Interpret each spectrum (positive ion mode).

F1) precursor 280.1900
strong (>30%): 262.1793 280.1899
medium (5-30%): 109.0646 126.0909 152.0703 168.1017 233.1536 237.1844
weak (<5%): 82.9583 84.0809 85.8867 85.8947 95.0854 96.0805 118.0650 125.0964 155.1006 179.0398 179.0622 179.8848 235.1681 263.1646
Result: Ion C16H26NO3+, likely [M+H]+ of C16H25NO3; structure open. Confidence 0.94. Retention 605 s.
Peaks:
- 84.0809 C5H10N+
- 95.0854 C7H11+
- 96.0805 C6H10N+
- 109.0646 C7H9O+
- 118.0650 C8H8N+
- 125.0964 C8H13O+
- 126.0909 C7H12NO+
- 152.0703 C8H10NO2+
- 168.1017 C9H14NO2+
- 233.1536 C15H21O2+
- 235.1681 C15H23O2+
- 237.1844 C15H25O2+
- 262.1793 C16H24NO2+
- 263.1646 C16H23O3+
- 280.1899 C16H26NO3+ precursor

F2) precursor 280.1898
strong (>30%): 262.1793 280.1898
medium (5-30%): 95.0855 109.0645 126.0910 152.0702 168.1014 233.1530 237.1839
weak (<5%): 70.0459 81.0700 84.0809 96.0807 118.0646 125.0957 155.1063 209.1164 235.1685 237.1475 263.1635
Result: Ion C16H26NO3+, likely [M+H]+ of C16H25NO3; structure open. Confidence 0.95. Retention 606 s.
Peaks:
- 84.0809 C5H10N+
- 95.0855 C7H11+
- 96.0807 C6H10N+
- 109.0645 C7H9O+
- 126.0910 C7H12NO+
- 152.0702 C8H10NO2+
- 155.1063 C9H15O2+
- 168.1014 C9H14NO2+
- 233.1530 C15H21O2+
- 235.1685 C15H23O2+
- 237.1475 C14H21O3+
- 237.1839 C15H25O2+
- 262.1793 C16H24NO2+
- 263.1635 C16H23O3+
- 280.1898 C16H26NO3+ precursor

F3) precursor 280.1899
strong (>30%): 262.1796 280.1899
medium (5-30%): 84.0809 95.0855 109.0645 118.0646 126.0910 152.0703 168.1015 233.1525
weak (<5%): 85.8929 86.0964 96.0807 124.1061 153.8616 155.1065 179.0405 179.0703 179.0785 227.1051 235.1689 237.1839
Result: Ion formula C16H26NO3+; adduct and structure open. Confidence 1.00. Retention 609 s.
Peaks:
- 84.0809 C5H10N+
- 86.0964 C5H12N+
- 95.0855 C7H11+
- 96.0807 C6H10N+
- 109.0645 C7H9O+
- 118.0646 C8H8N+
- 126.0910 C7H12NO+
- 152.0703 C8H10NO2+
- 155.1065 C9H15O2+
- 168.1015 C9H14NO2+
- 179.0703 C10H11O3+
- 233.1525 C15H21O2+
- 235.1689 C15H23O2+
- 237.1839 C15H25O2+
- 262.1796 C16H24NO2+
- 280.1899 C16H26NO3+ precursor

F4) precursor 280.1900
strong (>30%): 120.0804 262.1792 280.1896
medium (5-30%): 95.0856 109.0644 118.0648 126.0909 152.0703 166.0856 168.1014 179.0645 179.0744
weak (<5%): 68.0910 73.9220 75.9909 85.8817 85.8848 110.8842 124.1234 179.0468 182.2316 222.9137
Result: Ion formula C16H26NO3+; adduct and structure open. Confidence 0.98. Retention 613 s.
Peaks:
- 95.0856 C7H11+
- 109.0644 C7H9O+
- 118.0648 C8H8N+
- 120.0804 C8H10N+
- 126.0909 C7H12NO+
- 152.0703 C8H10NO2+
- 166.0856 C9H12NO2+
- 168.1014 C9H14NO2+
- 262.1792 C16H24NO2+
- 280.1896 C16H26NO3+ precursor

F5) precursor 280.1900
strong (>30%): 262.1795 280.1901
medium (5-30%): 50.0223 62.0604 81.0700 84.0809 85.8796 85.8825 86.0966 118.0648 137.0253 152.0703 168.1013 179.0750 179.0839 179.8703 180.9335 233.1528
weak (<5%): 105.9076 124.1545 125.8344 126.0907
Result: Ion formula C16H26NO3+; adduct and structure open. Confidence 0.98. Retention 619 s.
Peaks:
- 62.0604 C2H8NO+
- 81.0700 C6H9+
- 84.0809 C5H10N+
- 86.0966 C5H12N+
- 118.0648 C8H8N+
- 126.0907 C7H12NO+
- 152.0703 C8H10NO2+
- 168.1013 C9H14NO2+
- 233.1528 C15H21O2+
- 262.1795 C16H24NO2+
- 280.1901 C16H26NO3+ precursor

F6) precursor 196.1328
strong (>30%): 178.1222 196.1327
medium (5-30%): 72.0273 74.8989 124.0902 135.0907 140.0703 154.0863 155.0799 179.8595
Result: Ion formula C11H18NO2+; adduct and structure open. Confidence 0.99. Retention 629 s.
Peaks:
- 140.0703 C7H10NO2+
- 154.0863 C8H12NO2+
- 178.1222 C11H16NO+
- 196.1327 C11H18NO2+ precursor

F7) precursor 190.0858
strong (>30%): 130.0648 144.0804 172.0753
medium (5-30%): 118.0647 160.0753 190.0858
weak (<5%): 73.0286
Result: Ion formula C11H12NO2+; adduct and structure open. Class: Indoles and derivatives. May be an in-source fragment. Confidence 1.00. Retention 632 s.
Peaks:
- 73.0286 C3H5O2+
- 118.0647 C8H8N+
- 130.0648 C9H8N+
- 144.0804 C10H10N+
- 160.0753 C10H10NO+
- 172.0753 C11H10NO+
- 190.0858 C11H12NO2+ precursor

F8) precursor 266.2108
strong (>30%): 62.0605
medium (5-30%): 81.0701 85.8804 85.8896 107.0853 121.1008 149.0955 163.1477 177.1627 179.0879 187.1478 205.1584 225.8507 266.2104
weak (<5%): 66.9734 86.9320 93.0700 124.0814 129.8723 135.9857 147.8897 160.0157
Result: [M+H]+ of NAE 14:3, C16H27NO2 (rule-based lipid annotation). The chain is known only by its carbons and double bonds. Retention 636 s.
Peaks:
- 62.0605 C2H8NO+
- 81.0701 C6H9+
- 93.0700 C7H9+
- 107.0853 C8H11+
- 121.1008 C9H13+
- 149.0955 C10H13O+
- 163.1477 C12H19+
- 177.1627 C13H21+
- 187.1478 C14H19+
- 205.1584 C14H21O+
- 266.2104 C16H28NO2+ precursor

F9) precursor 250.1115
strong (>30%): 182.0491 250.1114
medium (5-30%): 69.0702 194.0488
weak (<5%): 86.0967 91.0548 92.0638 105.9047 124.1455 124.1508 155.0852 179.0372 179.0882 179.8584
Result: Ion C11H16N5S+, likely [M+H]+ of C11H15N5S; structure open. Confidence 0.96. Retention 643 s.
Peaks:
- 69.0702 C5H9+
- 182.0491 C6H8N5S+
- 194.0488 C7H8N5S+
- 250.1114 C11H16N5S+ precursor
Ranked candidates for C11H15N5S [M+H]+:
- 48% N-(3-methylbut-2-enyl)-2-methylsulfanyl-7H-purin-6-amine, CSc1nc(NCC=C(C)C)c2[nH]cnc2n1
- 52% not listed

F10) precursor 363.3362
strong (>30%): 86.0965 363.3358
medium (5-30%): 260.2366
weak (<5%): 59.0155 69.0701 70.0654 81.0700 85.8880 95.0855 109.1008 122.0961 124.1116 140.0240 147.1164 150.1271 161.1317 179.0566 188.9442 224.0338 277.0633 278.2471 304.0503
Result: Ion formula C23H43N2O+; adduct and structure open. Confidence 0.99. Retention 643 s.
Peaks:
- 69.0701 C5H9+
- 70.0654 C4H8N+
- 81.0700 C6H9+
- 86.0965 C5H12N+
- 95.0855 C7H11+
- 109.1008 C8H13+
- 122.0961 C8H12N+
- 124.1116 C8H14N+
- 147.1164 C11H15+
- 150.1271 C10H16N+
- 161.1317 C12H17+
- 260.2366 C18H30N+
- 278.2471 C18H32NO+
- 363.3358 C23H43N2O+ precursor

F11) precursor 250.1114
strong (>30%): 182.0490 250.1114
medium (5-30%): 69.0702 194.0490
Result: Ion C11H16N5S+, likely [M+H]+ of C11H15N5S; structure open. Confidence 0.99. Retention 645 s.
Peaks:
- 69.0702 C5H9+
- 182.0490 C6H8N5S+
- 194.0490 C7H8N5S+
- 250.1114 C11H16N5S+ precursor
Ranked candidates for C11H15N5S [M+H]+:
- 49% N-(3-methylbut-2-enyl)-2-methylsulfanyl-7H-purin-6-amine, CSc1nc(NCC=C(C)C)c2[nH]cnc2n1
- 51% not listed

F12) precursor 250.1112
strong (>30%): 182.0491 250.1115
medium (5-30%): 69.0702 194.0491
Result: Ion C11H16N5S+, likely [M+H]+ of C11H15N5S; structure open. Confidence 0.99. Retention 646 s.
Peaks:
- 69.0702 C5H9+
- 182.0491 C6H8N5S+
- 194.0491 C7H8N5S+
- 250.1115 C11H16N5S+ precursor
Ranked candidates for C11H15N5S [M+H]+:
- 49% N-(3-methylbut-2-enyl)-2-methylsulfanyl-7H-purin-6-amine, CSc1nc(NCC=C(C)C)c2[nH]cnc2n1
- 51% not listed

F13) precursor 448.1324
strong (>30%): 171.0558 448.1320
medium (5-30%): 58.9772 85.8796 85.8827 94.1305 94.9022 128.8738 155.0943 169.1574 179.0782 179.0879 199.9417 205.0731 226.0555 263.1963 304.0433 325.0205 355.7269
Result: Unknown. Retention 647 s.

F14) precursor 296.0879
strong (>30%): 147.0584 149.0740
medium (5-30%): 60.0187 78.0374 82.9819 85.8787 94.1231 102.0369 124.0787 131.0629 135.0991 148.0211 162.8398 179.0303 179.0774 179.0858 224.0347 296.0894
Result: Ion C13H18N3OS2+, likely [M+H]+ of C13H17N3OS2; structure open. Confidence 0.91. Retention 647 s.
Peaks:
- 78.0374 C2H8NS+
- 102.0369 C4H8NS+
- 131.0629 C5H11N2S+
- 147.0584 C5H11N2OS+
- 148.0211 C8H6NS+
- 149.0740 C5H13N2OS+
- 179.0303 C5H11N2OS2+
- 296.0894 C13H18N3OS2+ precursor

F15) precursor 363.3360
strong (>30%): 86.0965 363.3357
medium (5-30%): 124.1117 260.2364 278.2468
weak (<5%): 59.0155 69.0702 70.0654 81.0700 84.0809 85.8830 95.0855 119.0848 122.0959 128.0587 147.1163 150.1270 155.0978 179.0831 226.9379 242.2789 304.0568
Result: Ion formula C23H43N2O+; adduct and structure open. Confidence 0.99. Retention 648 s.
Peaks:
- 69.0702 C5H9+
- 70.0654 C4H8N+
- 81.0700 C6H9+
- 84.0809 C5H10N+
- 86.0965 C5H12N+
- 95.0855 C7H11+
- 119.0848 C9H11+
- 122.0959 C8H12N+
- 124.1117 C8H14N+
- 147.1163 C11H15+
- 150.1270 C10H16N+
- 260.2364 C18H30N+
- 278.2468 C18H32NO+
- 363.3357 C23H43N2O+ precursor

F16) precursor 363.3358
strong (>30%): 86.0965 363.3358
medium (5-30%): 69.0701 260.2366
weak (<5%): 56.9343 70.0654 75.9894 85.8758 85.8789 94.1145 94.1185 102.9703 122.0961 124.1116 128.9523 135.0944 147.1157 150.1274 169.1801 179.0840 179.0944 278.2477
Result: Ion formula C23H43N2O+; adduct and structure open. Confidence 0.99. Retention 650 s.
Peaks:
- 69.0701 C5H9+
- 70.0654 C4H8N+
- 86.0965 C5H12N+
- 122.0961 C8H12N+
- 124.1116 C8H14N+
- 147.1157 C11H15+
- 150.1274 C10H16N+
- 260.2366 C18H30N+
- 278.2477 C18H32NO+
- 363.3358 C23H43N2O+ precursor

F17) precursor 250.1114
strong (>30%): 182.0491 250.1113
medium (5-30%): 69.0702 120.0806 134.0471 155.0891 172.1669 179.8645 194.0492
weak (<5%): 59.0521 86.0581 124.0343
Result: Ion formula C11H16N5S+; adduct and structure open. Confidence 1.00. Retention 652 s.
Peaks:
- 69.0702 C5H9+
- 120.0806 C8H10N+
- 182.0491 C6H8N5S+
- 194.0492 C7H8N5S+
- 250.1113 C11H16N5S+ precursor

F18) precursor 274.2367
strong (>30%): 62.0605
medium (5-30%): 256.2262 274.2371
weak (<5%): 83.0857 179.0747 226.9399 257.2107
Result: Ion C15H32NO3+, likely [M+H]+ of C15H31NO3; structure open. Confidence 0.96. Retention 653 s.
Peaks:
- 62.0605 C2H8NO+
- 256.2262 C15H30NO2+
- 257.2107 C15H29O3+
- 274.2371 C15H32NO3+ precursor
Ranked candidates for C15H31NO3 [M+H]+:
- 9% CCCCCCCCCCC(O)CC(=O)NCCO (in silico)
- 9% O=C(CCCCCCCCCCCCO)NCCO (in silico)
- 82% not listed

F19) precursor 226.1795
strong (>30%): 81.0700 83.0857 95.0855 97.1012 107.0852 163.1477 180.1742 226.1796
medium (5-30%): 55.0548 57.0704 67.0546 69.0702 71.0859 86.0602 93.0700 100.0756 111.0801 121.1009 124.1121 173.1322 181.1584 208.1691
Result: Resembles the [M+H-H2O]+ spectrum of FA 13:1;O2 (m/z 227.1642); the precursor differs by +HN -O. 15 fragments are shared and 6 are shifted. That gives C13H24NO2+. The formula is firmer than the structure. Retention 657 s.
Peaks:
- 55.0548 C4H7+
- 57.0704 C4H9+
- 67.0546 C5H7+
- 69.0702 C5H9+
- 71.0859 C5H11+
- 81.0700 C6H9+
- 83.0857 C6H11+
- 93.0700 C7H9+
- 95.0855 C7H11+
- 97.1012 C7H13+
- 100.0756 C5H10NO+
- 107.0852 C8H11+
- 111.0801 C7H11O+
- 121.1009 C9H13+
- 124.1121 C8H14N+
- 163.1477 C12H19+
- 180.1742 C12H22N+
- 181.1584 C12H21O+
- 226.1796 C13H24NO2+ precursor

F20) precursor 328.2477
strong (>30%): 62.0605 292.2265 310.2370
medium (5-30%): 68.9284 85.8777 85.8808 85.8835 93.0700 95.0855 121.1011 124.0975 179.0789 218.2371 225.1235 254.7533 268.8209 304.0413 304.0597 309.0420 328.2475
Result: Ion formula C18H34NO4+; adduct and structure open. Confidence 0.97. Retention 665 s.
Peaks:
- 62.0605 C2H8NO+
- 93.0700 C7H9+
- 95.0855 C7H11+
- 121.1011 C9H13+
- 292.2265 C18H30NO2+
- 310.2370 C18H32NO3+
- 328.2475 C18H34NO4+ precursor

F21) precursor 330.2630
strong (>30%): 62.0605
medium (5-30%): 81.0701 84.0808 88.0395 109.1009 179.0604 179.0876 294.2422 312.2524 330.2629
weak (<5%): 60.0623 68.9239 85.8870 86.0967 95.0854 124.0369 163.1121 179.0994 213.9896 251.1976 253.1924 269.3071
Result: Ion C18H36NO4+, likely [M+H]+ of C18H35NO4; structure open. Confidence 0.92. Retention 670 s.
Peaks:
- 62.0605 C2H8NO+
- 81.0701 C6H9+
- 84.0808 C5H10N+
- 88.0395 C3H6NO2+
- 95.0854 C7H11+
- 109.1009 C8H13+
- 163.1121 C11H15O+
- 294.2422 C18H32NO2+
- 312.2524 C18H34NO3+
- 330.2629 C18H36NO4+ precursor
Ranked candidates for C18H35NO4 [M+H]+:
- 14% O=C(O)CCCCCCCCCCCCCCC(=O)NCCO (in silico)
- 86% not listed

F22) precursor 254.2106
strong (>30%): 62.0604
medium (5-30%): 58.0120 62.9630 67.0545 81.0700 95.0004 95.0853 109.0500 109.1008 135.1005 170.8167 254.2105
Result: Lipid: NAE 13:2 (C15H27NO2, [M+H]+). The chain is known only by its carbons and double bonds. Retention 672 s.
Peaks:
- 62.0604 C2H8NO+
- 67.0545 C5H7+
- 81.0700 C6H9+
- 95.0853 C7H11+
- 109.1008 C8H13+
- 254.2105 C15H28NO2+ precursor

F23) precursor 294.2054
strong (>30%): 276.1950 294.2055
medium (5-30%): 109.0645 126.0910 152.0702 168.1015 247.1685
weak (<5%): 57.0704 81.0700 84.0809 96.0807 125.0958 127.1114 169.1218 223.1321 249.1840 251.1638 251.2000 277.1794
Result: Ion C17H28NO3+, likely [M+H]+ of C17H27NO3; structure open. Confidence 0.92. Retention 673 s.
Peaks:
- 57.0704 C4H9+
- 84.0809 C5H10N+
- 96.0807 C6H10N+
- 109.0645 C7H9O+
- 126.0910 C7H12NO+
- 152.0702 C8H10NO2+
- 168.1015 C9H14NO2+
- 169.1218 C10H17O2+
- 223.1321 C13H19O3+
- 247.1685 C16H23O2+
- 249.1840 C16H25O2+
- 251.2000 C16H27O2+
- 276.1950 C17H26NO2+
- 277.1794 C17H25O3+
- 294.2055 C17H28NO3+ precursor

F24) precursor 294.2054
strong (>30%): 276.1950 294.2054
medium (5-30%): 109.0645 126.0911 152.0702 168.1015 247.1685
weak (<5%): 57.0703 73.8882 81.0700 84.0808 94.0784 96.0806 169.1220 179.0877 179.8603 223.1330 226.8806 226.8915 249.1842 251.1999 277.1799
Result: Ion formula C17H28NO3+; adduct and structure open. Class: Pyrans. Confidence 1.00. Retention 674 s.
Peaks:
- 57.0703 C4H9+
- 81.0700 C6H9+
- 84.0808 C5H10N+
- 96.0806 C6H10N+
- 109.0645 C7H9O+
- 126.0911 C7H12NO+
- 152.0702 C8H10NO2+
- 168.1015 C9H14NO2+
- 169.1220 C10H17O2+
- 223.1330 C13H19O3+
- 247.1685 C16H23O2+
- 249.1842 C16H25O2+
- 251.1999 C16H27O2+
- 276.1950 C17H26NO2+
- 277.1799 C17H25O3+
- 294.2054 C17H28NO3+ precursor

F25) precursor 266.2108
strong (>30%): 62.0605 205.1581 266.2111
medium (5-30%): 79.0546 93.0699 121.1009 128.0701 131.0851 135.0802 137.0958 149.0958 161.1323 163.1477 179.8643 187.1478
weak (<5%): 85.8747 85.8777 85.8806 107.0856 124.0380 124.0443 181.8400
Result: NAE 14:3, C16H27NO2, [M+H]+; N-acylethanolamine by its class-specific fragments. The chain is known only by its carbons and double bonds. Retention 676 s.
Peaks:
- 62.0605 C2H8NO+
- 79.0546 C6H7+
- 93.0699 C7H9+
- 107.0856 C8H11+
- 121.1009 C9H13+
- 128.0701 C6H10NO2+
- 131.0851 C10H11+
- 135.0802 C9H11O+
- 137.0958 C9H13O+
- 149.0958 C10H13O+
- 161.1323 C12H17+
- 163.1477 C12H19+
- 187.1478 C14H19+
- 205.1581 C14H21O+
- 266.2111 C16H28NO2+ precursor

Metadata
Sample metadata: method: positive ionization, MS/MS, C18 HPLC-HRMS; run type: pooled QC
Project: Comparative metabolomics with Metaboseek reveals functions of peroxisomal alpha-oxidation in C. elegans
Accession: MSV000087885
